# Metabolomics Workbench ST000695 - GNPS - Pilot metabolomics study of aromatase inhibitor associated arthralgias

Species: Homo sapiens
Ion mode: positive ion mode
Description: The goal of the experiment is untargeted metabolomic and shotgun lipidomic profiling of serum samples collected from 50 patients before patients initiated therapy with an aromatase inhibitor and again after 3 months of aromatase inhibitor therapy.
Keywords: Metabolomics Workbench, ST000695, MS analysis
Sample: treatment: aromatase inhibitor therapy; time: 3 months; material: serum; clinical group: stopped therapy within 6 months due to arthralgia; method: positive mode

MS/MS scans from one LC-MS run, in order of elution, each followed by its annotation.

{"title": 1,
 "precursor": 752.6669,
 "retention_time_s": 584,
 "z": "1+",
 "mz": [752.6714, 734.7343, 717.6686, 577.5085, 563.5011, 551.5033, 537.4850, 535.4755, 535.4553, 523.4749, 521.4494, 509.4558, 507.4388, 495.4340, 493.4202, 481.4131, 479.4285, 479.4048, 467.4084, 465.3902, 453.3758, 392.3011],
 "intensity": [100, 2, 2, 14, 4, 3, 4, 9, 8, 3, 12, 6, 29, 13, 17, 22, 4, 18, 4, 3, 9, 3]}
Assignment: The ion is C46H90NO6+. Likely class: Glycerolipids. Confidence 0.99.
Assigned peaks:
392.3011 C20H42NO6+
467.4084 C29H55O4+
507.4388 C32H59O4+
509.4558 C32H61O4+
523.4749 C33H63O4+
535.4755 C34H63O4+
537.4850 C34H65O4+
551.5033 C35H67O4+
563.5011 C36H67O4+
577.5085 C36H67NO4+•
752.6714 C46H90NO6+ precursor

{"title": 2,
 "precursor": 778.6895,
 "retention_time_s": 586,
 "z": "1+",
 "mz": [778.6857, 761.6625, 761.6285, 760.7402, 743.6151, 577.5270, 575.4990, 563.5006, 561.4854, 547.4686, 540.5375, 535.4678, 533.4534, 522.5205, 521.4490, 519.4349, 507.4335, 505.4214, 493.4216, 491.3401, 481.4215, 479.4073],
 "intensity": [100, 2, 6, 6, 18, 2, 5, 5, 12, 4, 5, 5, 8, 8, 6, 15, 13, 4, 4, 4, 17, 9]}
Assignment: Precursor ion composition C48H92NO6+; no structure assigned.
Assigned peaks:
479.4073 C30H55O4+
533.4534 C34H61O4+
540.5375 C34H70NO3+
547.4686 C35H63O4+
561.4854 C36H65O4+
563.5006 C36H67O4+
761.6625 C48H89O6+ (loss of NH3)
778.6857 C48H92NO6+ precursor

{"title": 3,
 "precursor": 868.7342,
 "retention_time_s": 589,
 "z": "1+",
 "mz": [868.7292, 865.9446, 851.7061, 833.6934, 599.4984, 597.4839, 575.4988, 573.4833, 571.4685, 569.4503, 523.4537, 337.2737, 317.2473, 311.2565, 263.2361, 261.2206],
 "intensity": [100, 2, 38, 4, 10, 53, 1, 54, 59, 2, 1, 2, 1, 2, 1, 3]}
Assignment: Formula only (level 4): ion C55H98NO6+; adduct uncertain.
Assigned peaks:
261.2206 C18H29O+
571.4685 C37H63O4+
597.4839 C39H65O4+
868.7292 C55H98NO6+ precursor
